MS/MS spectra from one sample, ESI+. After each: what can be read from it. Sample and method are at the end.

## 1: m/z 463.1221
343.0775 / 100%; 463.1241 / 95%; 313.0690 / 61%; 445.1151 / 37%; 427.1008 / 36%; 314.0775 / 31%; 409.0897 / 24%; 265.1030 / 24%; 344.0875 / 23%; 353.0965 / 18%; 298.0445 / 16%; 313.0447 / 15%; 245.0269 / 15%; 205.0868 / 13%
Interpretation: Ion formula C22H23O11+; adduct and structure open. Estimated probability 0.98. Eluted at 2.3 min.
Peak assignments: 205.0868 C12H13O3+; 245.0269 C9H9O8+; 313.0690 C17H13O6+; 343.0775 C18H15O7+; 409.0897 C22H17O8+ loss of 3 H2O; 427.1008 C22H19O9+ loss of 2 H2O; 445.1151 C22H21O10+ loss of H2O; 463.1241 C22H23O11+ (precursor)

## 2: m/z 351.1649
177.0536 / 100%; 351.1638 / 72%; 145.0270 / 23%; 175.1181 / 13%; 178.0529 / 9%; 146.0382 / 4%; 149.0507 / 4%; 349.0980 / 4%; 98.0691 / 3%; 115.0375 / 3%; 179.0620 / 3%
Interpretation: C16H23N4O5+; most likely C16H22N4O5 as [M+H]+. No structure assigned. Class: Carboxylic acids and derivatives. Estimated probability 0.95. Eluted at 1.5 min.
Peak assignments: 145.0270 C9H5O2+; 175.1181 C6H15N4O2+; 177.0536 C10H9O3+; 351.1638 C16H23N4O5+ (precursor)
Candidates for C16H22N4O5 [M+H]+, with the chance of each: COc1cc(C=CC(=O)NC(CCCNC(=N)N)C(=O)O)ccc1O (in silico) 0.20; COc1ccc(C=CC(=O)NC(CCCN=C(N)N)C(=O)O)cc1O 0.06; none of these 0.74

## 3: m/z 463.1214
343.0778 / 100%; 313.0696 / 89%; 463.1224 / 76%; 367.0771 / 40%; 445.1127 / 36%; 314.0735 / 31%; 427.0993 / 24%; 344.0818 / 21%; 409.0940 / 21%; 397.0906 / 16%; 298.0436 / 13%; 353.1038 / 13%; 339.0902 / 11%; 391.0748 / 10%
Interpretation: Ion formula C22H23O11+; adduct and structure open. Class: Flavonoids. Possibly formed in the source. Estimated probability 1.00. Eluted at 2.5 min.
Peak assignments: 313.0696 C17H13O6+; 343.0778 C18H15O7+; 367.0771 C20H15O7+ loss of C2H8O4; 397.0906 C21H17O8+ loss of CH6O3; 409.0940 C22H17O8+ loss of 3 H2O; 427.0993 C22H19O9+ loss of 2 H2O; 445.1127 C22H21O10+ loss of H2O; 463.1224 C22H23O11+ (precursor)

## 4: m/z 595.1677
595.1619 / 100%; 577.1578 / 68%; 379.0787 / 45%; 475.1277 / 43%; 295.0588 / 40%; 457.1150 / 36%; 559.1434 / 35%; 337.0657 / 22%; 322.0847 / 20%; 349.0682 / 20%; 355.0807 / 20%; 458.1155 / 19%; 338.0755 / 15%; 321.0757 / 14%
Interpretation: Ion formula C27H31O15+; adduct and structure open. Estimated probability 1.00. Eluted at 1.8 min.
Peak assignments: 295.0588 C17H11O5+; 321.0757 C19H13O5+; 355.0807 C19H15O7+; 559.1434 C27H27O13+ loss of 2 H2O; 577.1578 C27H29O14+ loss of H2O; 595.1619 C27H31O15+ (precursor)

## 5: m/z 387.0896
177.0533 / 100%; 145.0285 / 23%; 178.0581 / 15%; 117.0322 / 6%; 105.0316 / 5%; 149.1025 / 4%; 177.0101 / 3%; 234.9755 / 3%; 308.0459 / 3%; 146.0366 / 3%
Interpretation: C16H19O11+; most likely C16H18O11 as [M+H]+. No structure assigned. Estimated probability 0.94. Eluted at 1.3 min.
Peak assignments: 105.0316 C7H5O+; 117.0322 C8H5O+; 145.0285 C9H5O2+; 177.0533 C10H9O3+
Candidates for C16H18O11 [M+H]+, with the chance of each: O-Feruloylgalactaric acid, COc1cc(C=CC(=O)OC(C(=O)O)C(O)C(O)C(O)C(=O)O)ccc1O 0.30; none of these 0.70

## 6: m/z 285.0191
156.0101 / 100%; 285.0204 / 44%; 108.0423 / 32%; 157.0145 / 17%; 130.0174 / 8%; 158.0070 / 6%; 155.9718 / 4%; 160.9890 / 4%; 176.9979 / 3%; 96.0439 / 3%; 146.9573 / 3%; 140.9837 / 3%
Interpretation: Ion formula C10H10ClN4O2S+; adduct and structure open. Estimated probability 1.00. Eluted at 2.2 min.
Peak assignments: 156.0101 C6H6NO2S+; 285.0204 C10H10ClN4O2S+ (precursor)

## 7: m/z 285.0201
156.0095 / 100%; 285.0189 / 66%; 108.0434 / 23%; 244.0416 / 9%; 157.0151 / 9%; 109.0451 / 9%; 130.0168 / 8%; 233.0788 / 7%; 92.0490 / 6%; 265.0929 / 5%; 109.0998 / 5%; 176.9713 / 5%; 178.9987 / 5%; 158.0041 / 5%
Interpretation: Ion formula C10H10ClN4O2S+; adduct and structure open. Class: Benzene and substituted derivatives. Estimated probability 0.99. Eluted at 2.2 min.
Peak assignments: 92.0490 C6H6N+; 108.0434 C6H6NO+; 130.0168 C4H5ClN3+; 178.9987 C8H4ClN2O+; 285.0189 C10H10ClN4O2S+ (precursor)

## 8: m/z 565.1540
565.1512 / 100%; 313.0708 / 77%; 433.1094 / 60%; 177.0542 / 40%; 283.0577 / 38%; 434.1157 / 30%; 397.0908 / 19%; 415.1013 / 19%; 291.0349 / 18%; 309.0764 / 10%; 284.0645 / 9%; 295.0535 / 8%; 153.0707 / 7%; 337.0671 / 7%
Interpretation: C26H28O14, [M+H]+: Isovitexin 2''-O-arabinoside or an isomer (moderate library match). O=c1cc(-c2ccc(O)cc2)oc2cc(O)c(C3OC(CO)C(O)C(O)C3OC3OCC(O)C(O)C3O)c(O)c12 Could also be O=c1c(-c2ccc(O)cc2)coc2c(C3OC(CO)C(O)C(OC4OCC(O)C(O)C4O)C3O)c(O)cc(O)c12. Eluted at 2.0 min.
Peak assignments: 283.0577 C16H11O5+; 309.0764 C18H13O5+; 313.0708 C17H13O6+; 337.0671 C19H13O6+; 397.0908 C21H17O8+; 415.1013 C21H19O9+; 433.1094 C21H21O10+; 565.1512 C26H29O14+ (precursor)

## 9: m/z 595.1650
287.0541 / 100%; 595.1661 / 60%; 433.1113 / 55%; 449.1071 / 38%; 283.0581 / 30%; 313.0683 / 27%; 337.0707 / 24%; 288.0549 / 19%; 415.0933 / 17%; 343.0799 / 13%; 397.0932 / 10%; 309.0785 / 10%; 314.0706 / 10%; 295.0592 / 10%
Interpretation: Ion formula C27H31O15+; adduct and structure open. Estimated probability 0.98. Eluted at 2.2 min.
Peak assignments: 283.0581 C16H11O5+; 287.0541 C15H11O6+; 295.0592 C17H11O5+; 309.0785 C11H17O10+; 313.0683 C17H13O6+; 337.0707 C19H13O6+; 343.0799 C18H15O7+; 433.1113 C21H21O10+; 449.1071 C21H21O11+; 595.1661 C27H31O15+ (precursor)

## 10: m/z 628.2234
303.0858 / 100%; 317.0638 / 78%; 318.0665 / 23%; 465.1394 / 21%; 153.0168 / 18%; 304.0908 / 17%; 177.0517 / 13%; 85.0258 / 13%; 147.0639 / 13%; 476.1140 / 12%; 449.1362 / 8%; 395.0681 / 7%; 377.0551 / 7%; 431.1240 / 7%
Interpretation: [M+NH4]+ of C28H34O15: Hesperidin, COc1ccc(C2CC(=O)c3c(O)cc(OC4OC(COC5OC(C)C(O)C(O)C5O)C(O)C(O)C4O)cc3O2)cc1O, or an isomer much like it. Estimated probability 0.95. Eluted at 2.5 min.
Peak assignments: 147.0639 C6H11O4+; 153.0168 C7H5O4+; 303.0858 C16H15O6+; 317.0638 C16H13O7+; 377.0551 C10H17O15+; 465.1394 C22H25O11+
Candidates for C28H34O15 [M+NH4]+, with the chance of each: Hesperidin, COc1ccc(C2CC(=O)c3c(O)cc(OC4OC(COC5OC(C)C(O)C(O)C5O)C(O)C(O)C4O)cc3O2)cc1O 0.34; Neohesperidin, COc1ccc(C2CC(=O)c3c(O)cc(OC4OC(CO)C(O)C(O)C4OC4OC(C)C(O)C(O)C4O)cc3O2)cc1O 0.12; Clematin, COc1cc(C2CC(=O)c3c(O)cc(OC4OC(COC5OC(C)C(O)C(O)C5O)C(O)C(O)C4O)cc3O2)ccc1O 0.04; none of these 0.50

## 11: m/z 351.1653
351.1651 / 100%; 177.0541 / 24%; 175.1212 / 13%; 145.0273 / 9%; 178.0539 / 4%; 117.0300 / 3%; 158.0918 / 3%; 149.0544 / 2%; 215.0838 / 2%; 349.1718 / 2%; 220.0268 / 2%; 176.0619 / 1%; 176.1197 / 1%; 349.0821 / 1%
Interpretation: C16H23N4O5+; most likely C16H22N4O5 as [M+H]+. No structure assigned. Estimated probability 0.95. Eluted at 1.4 min.
Peak assignments: 117.0300 C3H5N2O3+; 145.0273 C9H5O2+; 149.0544 C4H9N2O4+; 158.0918 C6H12N3O2+; 175.1212 C11H15N2+; 177.0541 C10H9O3+; 351.1651 C16H23N4O5+ (precursor)
Candidates for C16H22N4O5 [M+H]+, with the chance of each: COc1cc(C=CC(=O)NC(CCCNC(=N)N)C(=O)O)ccc1O (in silico) 0.20; COc1ccc(C=CC(=O)NC(CCCN=C(N)N)C(=O)O)cc1O 0.06; none of these 0.74

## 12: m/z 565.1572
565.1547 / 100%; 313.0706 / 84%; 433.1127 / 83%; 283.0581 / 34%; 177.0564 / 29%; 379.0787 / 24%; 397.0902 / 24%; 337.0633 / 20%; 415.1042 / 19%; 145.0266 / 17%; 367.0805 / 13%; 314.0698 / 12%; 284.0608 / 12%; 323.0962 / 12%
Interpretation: C26H28O14, [M+H]+: Isovitexin 2''-O-arabinoside or an isomer (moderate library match). O=c1cc(-c2ccc(O)cc2)oc2cc(O)c(C3OC(CO)C(O)C(O)C3OC3OCC(O)C(O)C3O)c(O)c12 The spectrum does not separate it from O=c1c(-c2ccc(O)cc2)coc2c(C3OC(CO)C(O)C(OC4OCC(O)C(O)C4O)C3O)c(O)cc(O)c12. Eluted at 2.0 min.
Peak assignments: 145.0266 C9H5O2+; 283.0581 C16H11O5+; 313.0706 C17H13O6+; 323.0962 C12H19O10+; 337.0633 C8H17O14+; 367.0805 C20H15O7+; 397.0902 C21H17O8+; 433.1127 C21H21O10+; 565.1547 C26H29O14+ (precursor)

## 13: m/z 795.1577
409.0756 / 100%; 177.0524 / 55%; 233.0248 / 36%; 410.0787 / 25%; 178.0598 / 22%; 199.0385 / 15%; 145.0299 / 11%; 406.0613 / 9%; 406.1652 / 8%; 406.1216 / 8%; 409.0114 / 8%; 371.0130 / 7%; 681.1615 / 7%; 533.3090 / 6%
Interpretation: Ion formula C32H36NaO22+; adduct and structure open. Class: Organooxygen compounds. Estimated probability 0.97. Eluted at 1.5 min.
Peak assignments: 199.0385 C12H7O3+; 233.0248 C6H10NaO8+

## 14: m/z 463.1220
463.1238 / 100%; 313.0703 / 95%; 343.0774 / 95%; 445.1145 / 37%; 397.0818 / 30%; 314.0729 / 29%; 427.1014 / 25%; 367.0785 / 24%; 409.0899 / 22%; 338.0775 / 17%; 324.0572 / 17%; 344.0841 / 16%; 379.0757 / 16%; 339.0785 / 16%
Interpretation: Ion formula C22H23O11+; adduct and structure open. Class: Flavonoids. Possibly formed in the source. Estimated probability 1.00. Eluted at 2.5 min.
Peak assignments: 313.0703 C17H13O6+; 343.0774 C18H15O7+; 367.0785 C20H15O7+ loss of C2H8O4; 409.0899 C22H17O8+ loss of 3 H2O; 427.1014 C22H19O9+ loss of 2 H2O; 445.1145 C22H21O10+ loss of H2O; 463.1238 C22H23O11+ (precursor)

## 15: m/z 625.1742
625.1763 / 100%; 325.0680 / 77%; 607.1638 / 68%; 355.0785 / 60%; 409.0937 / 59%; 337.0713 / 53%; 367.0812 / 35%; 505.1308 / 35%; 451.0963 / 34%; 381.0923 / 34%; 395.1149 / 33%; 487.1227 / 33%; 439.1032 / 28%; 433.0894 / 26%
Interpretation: Ion formula C28H33O16+; adduct and structure open. Estimated probability 1.00. Eluted at 2.0 min.
Peak assignments: 325.0680 C18H13O6+; 337.0713 C19H13O6+; 355.0785 C19H15O7+; 367.0812 C20H15O7+; 381.0923 C21H17O7+; 409.0937 C15H21O13+; 439.1032 C16H23O14+; 505.1308 C24H25O12+; 607.1638 C28H31O15+ loss of H2O; 625.1763 C28H33O16+ (precursor)

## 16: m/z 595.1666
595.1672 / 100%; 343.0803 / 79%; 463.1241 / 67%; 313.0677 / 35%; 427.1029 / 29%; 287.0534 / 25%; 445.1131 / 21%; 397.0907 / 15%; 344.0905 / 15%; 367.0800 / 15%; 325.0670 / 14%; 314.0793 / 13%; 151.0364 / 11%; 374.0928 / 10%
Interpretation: Ion formula C27H31O15+; adduct and structure open. Estimated probability 1.00. Eluted at 2.4 min.
Peak assignments: 287.0534 C15H11O6+; 313.0677 C17H13O6+; 325.0670 C18H13O6+; 343.0803 C18H15O7+; 367.0800 C20H15O7+; 397.0907 C21H17O8+; 463.1241 C22H23O11+; 595.1672 C27H31O15+ (precursor)

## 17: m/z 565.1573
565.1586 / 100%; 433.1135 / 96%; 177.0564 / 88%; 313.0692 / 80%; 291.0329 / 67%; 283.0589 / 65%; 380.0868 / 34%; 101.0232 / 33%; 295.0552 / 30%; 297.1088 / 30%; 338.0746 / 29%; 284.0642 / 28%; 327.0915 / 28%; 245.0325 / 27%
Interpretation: Ion formula C26H29O14+; adduct and structure open. Estimated probability 0.90. Eluted at 1.9 min.
Peak assignments: 101.0232 C4H5O3+; 283.0589 C16H11O5+; 291.0329 C10H11O10+; 297.1088 C18H17O4+; 313.0692 C17H13O6+; 327.0915 C11H19O11+; 433.1135 C21H21O10+; 565.1586 C26H29O14+ (precursor)
Candidates for C26H28O14 [M+H]+, with the chance of each: O=c1cc(-c2ccc(O)cc2)oc2c(C3OC(CO)C(O)C(O)C3OC3OC(CO)C(O)C3O)c(O)cc(O)c12 0.14; 8-C-Glucopyranosylgenistein 6''-O-apioside, O=c1c(-c2ccc(O)cc2)coc2c(C3OC(COC4OCC(O)(CO)C4O)C(O)C(O)C3O)c(O)cc(O)c12 0.05; Ficuflavoside, O=c1cc(-c2ccc(O)cc2)oc2c(C3OC(CO)C(O)C(O)C3OC3OCC(O)(CO)C3O)c(O)cc(O)c12 0.03; none of these 0.78

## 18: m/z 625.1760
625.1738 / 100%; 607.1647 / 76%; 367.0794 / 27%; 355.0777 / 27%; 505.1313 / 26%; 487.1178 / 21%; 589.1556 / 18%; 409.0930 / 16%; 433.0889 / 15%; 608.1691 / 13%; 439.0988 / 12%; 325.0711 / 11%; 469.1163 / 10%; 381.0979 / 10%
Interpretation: Ion formula C28H33O16+; adduct and structure open. Estimated probability 0.99. Eluted at 2.0 min.
Peak assignments: 325.0711 C18H13O6+; 355.0777 C19H15O7+; 367.0794 C20H15O7+; 409.0930 C15H21O13+; 469.1163 C17H25O15+; 487.1178 C24H23O11+; 505.1313 C24H25O12+; 589.1556 C28H29O14+ loss of 2 H2O; 607.1647 C28H31O15+ loss of H2O; 625.1738 C28H33O16+ (precursor)

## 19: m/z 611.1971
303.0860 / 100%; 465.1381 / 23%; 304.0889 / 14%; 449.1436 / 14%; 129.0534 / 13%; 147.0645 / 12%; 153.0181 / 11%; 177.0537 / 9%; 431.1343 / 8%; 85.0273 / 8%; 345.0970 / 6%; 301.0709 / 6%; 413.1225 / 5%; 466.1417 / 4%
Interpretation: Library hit: Hesperidin; C28H34O15; [M+H]+; COc1ccc(C2CC(=O)c3c(O)cc(OC4OC(COC5OC(C)C(O)C(O)C5O)C(O)C(O)C4O)cc3O2)cc1O. Ambiguous: Neohesperidin (COc1ccc(C2CC(=O)c3c(O)cc(OC4OC(CO)C(O)C(O)C4OC4OC(C)C(O)C(O)C4O)cc3O2)cc1O) fits too. Eluted at 2.6 min.
Peak assignments: 85.0273 C4H5O2+; 129.0534 C6H9O3+; 147.0645 C6H11O4+; 153.0181 C7H5O4+; 177.0537 C10H9O3+; 303.0860 C16H15O6+; 345.0970 C18H17O7+; 413.1225 C22H21O8+; 431.1343 C22H23O9+; 449.1436 C22H25O10+; 465.1381 C22H25O11+

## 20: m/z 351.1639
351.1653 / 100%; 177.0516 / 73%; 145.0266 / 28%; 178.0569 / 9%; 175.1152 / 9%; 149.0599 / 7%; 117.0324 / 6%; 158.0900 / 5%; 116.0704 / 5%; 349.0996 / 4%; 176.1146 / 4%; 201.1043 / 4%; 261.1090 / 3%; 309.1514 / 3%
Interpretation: C16H23N4O5+; most likely C16H22N4O5 as [M+H]+. No structure assigned. Class: Carboxylic acids and derivatives. Estimated probability 0.96. Eluted at 1.5 min.
Peak assignments: 116.0704 C5H10NO2+; 117.0324 C8H5O+; 149.0599 C9H9O2+; 177.0516 C5H9N2O5+; 351.1653 C16H23N4O5+ (precursor)
Candidates for C16H22N4O5 [M+H]+, with the chance of each: COc1cc(C=CC(=O)NC(CCCNC(=N)N)C(=O)O)ccc1O (in silico) 0.20; COc1ccc(C=CC(=O)NC(CCCN=C(N)N)C(=O)O)cc1O 0.06; none of these 0.74

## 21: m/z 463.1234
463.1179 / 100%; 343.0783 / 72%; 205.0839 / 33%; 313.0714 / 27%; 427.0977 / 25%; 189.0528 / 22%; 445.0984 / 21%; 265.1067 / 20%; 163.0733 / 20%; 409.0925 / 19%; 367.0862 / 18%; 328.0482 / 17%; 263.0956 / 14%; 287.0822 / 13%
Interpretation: Ion formula C22H23O11+; adduct and structure open. Estimated probability 0.97. Eluted at 2.3 min.
Peak assignments: 163.0733 C10H11O2+; 189.0528 C11H9O3+; 205.0839 C12H13O3+; 265.1067 C14H17O5+; 313.0714 C17H13O6+; 343.0783 C18H15O7+; 409.0925 C22H17O8+ loss of 3 H2O; 427.0977 C22H19O9+ loss of 2 H2O; 463.1179 C22H23O11+ (precursor)

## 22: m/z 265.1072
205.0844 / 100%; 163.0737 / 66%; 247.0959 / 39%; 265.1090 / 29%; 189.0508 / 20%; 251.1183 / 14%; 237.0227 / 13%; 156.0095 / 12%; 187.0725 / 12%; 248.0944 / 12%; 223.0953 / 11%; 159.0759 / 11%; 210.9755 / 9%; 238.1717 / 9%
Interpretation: Ion formula C14H17O5+; adduct and structure open. Possibly formed in the source. Estimated probability 0.91. Eluted at 2.3 min.
Peak assignments: 163.0737 C10H11O2+; 205.0844 C12H13O3+ loss of C2H4O2; 223.0953 C12H15O4+ loss of C2H2O; 247.0959 C14H15O4+ loss of H2O; 265.1090 C14H17O5+ (precursor)

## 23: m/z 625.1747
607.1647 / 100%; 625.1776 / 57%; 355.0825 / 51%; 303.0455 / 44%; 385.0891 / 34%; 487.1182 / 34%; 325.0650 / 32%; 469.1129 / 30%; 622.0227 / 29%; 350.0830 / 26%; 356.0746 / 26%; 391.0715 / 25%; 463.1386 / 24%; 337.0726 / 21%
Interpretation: Ion formula C28H33O16+; adduct and structure open. Estimated probability 0.96. Eluted at 2.0 min.
Peak assignments: 385.0891 C20H17O8+; 391.0715 C11H19O15+; 469.1129 C17H25O15+; 487.1182 C24H23O11+; 607.1647 C28H31O15+ loss of H2O; 625.1776 C28H33O16+ (precursor)

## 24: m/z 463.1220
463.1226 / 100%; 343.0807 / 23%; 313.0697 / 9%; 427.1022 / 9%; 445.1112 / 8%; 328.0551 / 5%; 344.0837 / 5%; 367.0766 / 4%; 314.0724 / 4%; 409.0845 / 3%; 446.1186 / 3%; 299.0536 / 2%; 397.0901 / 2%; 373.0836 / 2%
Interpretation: Ion formula C22H23O11+; adduct and structure open. Class: Flavonoids. Possibly formed in the source. Estimated probability 1.00. Eluted at 2.5 min.
Peak assignments: 299.0536 C16H11O6+; 313.0697 C17H13O6+; 343.0807 C18H15O7+; 367.0766 C20H15O7+ loss of C2H8O4; 397.0901 C21H17O8+ loss of CH6O3; 427.1022 C22H19O9+ loss of 2 H2O; 445.1112 C22H21O10+ loss of H2O; 463.1226 C22H23O11+ (precursor)

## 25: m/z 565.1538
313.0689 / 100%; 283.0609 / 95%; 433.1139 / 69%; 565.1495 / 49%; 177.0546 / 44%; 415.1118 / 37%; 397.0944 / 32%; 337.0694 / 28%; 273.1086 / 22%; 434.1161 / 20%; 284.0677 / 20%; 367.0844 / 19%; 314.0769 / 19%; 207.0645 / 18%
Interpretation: C26H29O14+; most likely C26H28O14 as [M+H]+. No structure assigned. Estimated probability 0.99. Eluted at 1.9 min.
Peak assignments: 177.0546 C10H9O3+; 207.0645 C11H11O4+; 273.1086 C16H17O4+; 283.0609 C16H11O5+; 313.0689 C17H13O6+; 337.0694 C19H13O6+; 367.0844 C13H19O12+; 397.0944 C14H21O13+; 433.1139 C21H21O10+; 565.1495 C26H29O14+ (precursor)
Candidates for C26H28O14 [M+H]+, with the chance of each: O=c1cc(-c2ccc(O)cc2)oc2c(C3OC(CO)C(O)C(O)C3OC3OC(CO)C(O)C3O)c(O)cc(O)c12 0.07; O=c1cc(-c2ccc(O)cc2)oc2c(C3OC(CO)C(O)C(O)C3OC3OCC(O)C(O)C3O)c(O)cc(O)c12 0.05; Ficuflavoside, O=c1cc(-c2ccc(O)cc2)oc2c(C3OC(CO)C(O)C(O)C3OC3OCC(O)(CO)C3O)c(O)cc(O)c12 0.05; none of these 0.83

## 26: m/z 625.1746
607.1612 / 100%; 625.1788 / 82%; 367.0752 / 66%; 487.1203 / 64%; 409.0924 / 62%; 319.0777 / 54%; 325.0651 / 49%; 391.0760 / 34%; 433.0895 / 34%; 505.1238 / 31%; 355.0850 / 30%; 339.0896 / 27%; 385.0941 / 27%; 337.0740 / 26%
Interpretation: Ion formula C28H33O16+; adduct and structure open. Estimated probability 0.97. Eluted at 1.9 min.
Peak assignments: 319.0777 C16H15O7+; 337.0740 C12H17O11+; 339.0896 C12H19O11+; 355.0850 C12H19O12+; 409.0924 C15H21O13+; 487.1203 C24H23O11+; 607.1612 C28H31O15+ loss of H2O; 625.1788 C28H33O16+ (precursor)

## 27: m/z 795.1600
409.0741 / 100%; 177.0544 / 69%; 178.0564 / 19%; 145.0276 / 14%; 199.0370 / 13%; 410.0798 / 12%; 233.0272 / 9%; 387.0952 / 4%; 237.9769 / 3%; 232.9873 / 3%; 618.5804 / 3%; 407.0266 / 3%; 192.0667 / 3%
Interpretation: Ion formula C32H36NaO22+; adduct and structure open. Estimated probability 0.97. Eluted at 1.4 min.
Peak assignments: 145.0276 C9H5O2+; 177.0544 C10H9O3+

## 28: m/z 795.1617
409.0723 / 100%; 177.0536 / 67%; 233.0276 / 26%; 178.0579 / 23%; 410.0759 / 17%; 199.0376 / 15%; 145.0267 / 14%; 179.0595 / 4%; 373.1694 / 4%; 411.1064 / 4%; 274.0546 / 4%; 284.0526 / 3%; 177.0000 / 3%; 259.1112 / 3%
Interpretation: Ion formula C32H36NaO22+; adduct and structure open. Class: Organooxygen compounds. Estimated probability 0.97. Eluted at 1.5 min.
Peak assignments: 177.0536 C10H9O3+

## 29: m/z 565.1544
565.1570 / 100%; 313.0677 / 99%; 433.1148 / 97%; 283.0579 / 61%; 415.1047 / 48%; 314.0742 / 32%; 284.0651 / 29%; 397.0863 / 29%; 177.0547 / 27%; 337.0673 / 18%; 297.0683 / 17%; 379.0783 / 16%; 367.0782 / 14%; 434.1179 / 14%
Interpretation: Level 3: C26H28O14 | [M+H]+ | Isovitexin 2''-O-arabinoside or isomer | O=c1cc(-c2ccc(O)cc2)oc2cc(O)c(C3OC(CO)C(O)C(O)C3OC3OCC(O)C(O)C3O)c(O)c12 The isomer O=c1c(-c2ccc(O)cc2)coc2c(C3OC(CO)C(O)C(OC4OCC(O)C(O)C4O)C3O)c(O)cc(O)c12 fits about as well. Eluted at 2.2 min.
Peak assignments: 283.0579 C16H11O5+; 313.0677 C17H13O6+; 337.0673 C19H13O6+; 367.0782 C20H15O7+; 433.1148 C21H21O10+; 565.1570 C26H29O14+ (precursor)

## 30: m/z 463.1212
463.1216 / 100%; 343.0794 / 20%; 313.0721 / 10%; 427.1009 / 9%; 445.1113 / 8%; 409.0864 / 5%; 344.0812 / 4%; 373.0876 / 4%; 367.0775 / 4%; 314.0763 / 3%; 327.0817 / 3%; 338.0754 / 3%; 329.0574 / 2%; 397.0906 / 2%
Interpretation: Ion formula C22H23O11+; adduct and structure open. Class: Flavonoids. Estimated probability 1.00. Eluted at 2.5 min.
Peak assignments: 313.0721 C17H13O6+; 343.0794 C18H15O7+; 367.0775 C20H15O7+ loss of C2H8O4; 373.0876 C19H17O8+ loss of C3H6O3; 397.0906 C21H17O8+ loss of CH6O3; 409.0864 C22H17O8+ loss of 3 H2O; 427.1009 C22H19O9+ loss of 2 H2O; 445.1113 C22H21O10+ loss of H2O; 463.1216 C22H23O11+ (precursor)

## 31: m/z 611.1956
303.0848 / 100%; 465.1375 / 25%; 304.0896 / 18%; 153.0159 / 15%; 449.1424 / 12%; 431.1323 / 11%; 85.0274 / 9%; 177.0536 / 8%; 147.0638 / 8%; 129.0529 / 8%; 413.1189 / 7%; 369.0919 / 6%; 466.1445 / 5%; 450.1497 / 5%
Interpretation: C28H34O15, seen as [M+H]+. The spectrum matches Hesperidin, COc1ccc(C2CC(=O)c3c(O)cc(OC4OC(COC5OC(C)C(O)C(O)C5O)C(O)C(O)C4O)cc3O2)cc1O (MSI level 2). Isomers are not excluded. Class: Phenylpropanoids and polyketides / Flavonoids. Eluted at 2.5 min.
Peak assignments: 85.0274 C4H5O2+; 129.0529 C6H9O3+; 147.0638 C6H11O4+; 177.0536 C10H9O3+; 303.0848 C16H15O6+; 413.1189 C22H21O8+; 431.1323 C22H23O9+; 449.1424 C22H25O10+; 465.1375 C22H25O11+

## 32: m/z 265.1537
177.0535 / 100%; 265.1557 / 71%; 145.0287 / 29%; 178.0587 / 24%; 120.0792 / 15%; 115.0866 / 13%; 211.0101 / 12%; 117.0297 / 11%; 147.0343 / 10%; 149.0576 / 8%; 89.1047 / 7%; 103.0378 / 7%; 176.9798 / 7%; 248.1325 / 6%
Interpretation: Tentative: Feruloylputrescine (C14H20N2O3, [M+H]+), C(CCCN)NC(=O)C=Cc1ccc(O)c(OC)c1, or a close isomer. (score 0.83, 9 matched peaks). Eluted at 1.3 min.
Peak assignments: 115.0866 C5H11N2O+; 117.0297 C3H5N2O3+; 145.0287 C9H5O2+; 149.0576 C9H9O2+; 177.0535 C10H9O3+ loss of C4H12N2; 265.1557 C14H21N2O3+ (precursor)

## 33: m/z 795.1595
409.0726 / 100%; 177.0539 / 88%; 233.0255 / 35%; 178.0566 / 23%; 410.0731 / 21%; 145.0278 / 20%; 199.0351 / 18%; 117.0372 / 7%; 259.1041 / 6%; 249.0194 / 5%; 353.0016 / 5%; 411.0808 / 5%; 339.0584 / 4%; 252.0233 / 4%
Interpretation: Ion formula C32H36NaO22+; adduct and structure open. Class: Organooxygen compounds. Estimated probability 0.97. Eluted at 1.5 min.
Peak assignments: 145.0278 C9H5O2+; 177.0539 C10H9O3+; 199.0351 C10H8NaO3+; 233.0255 C6H10NaO8+; 339.0584 C20H12NaO4+

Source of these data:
Sample origin: Citrus sinensis
Instrument: maXis 4G
Material: leaf
Extract: ethanol (100%)
Dataset: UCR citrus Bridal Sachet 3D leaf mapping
Keywords: citrus, orange, HLB, greening, leaf
Repository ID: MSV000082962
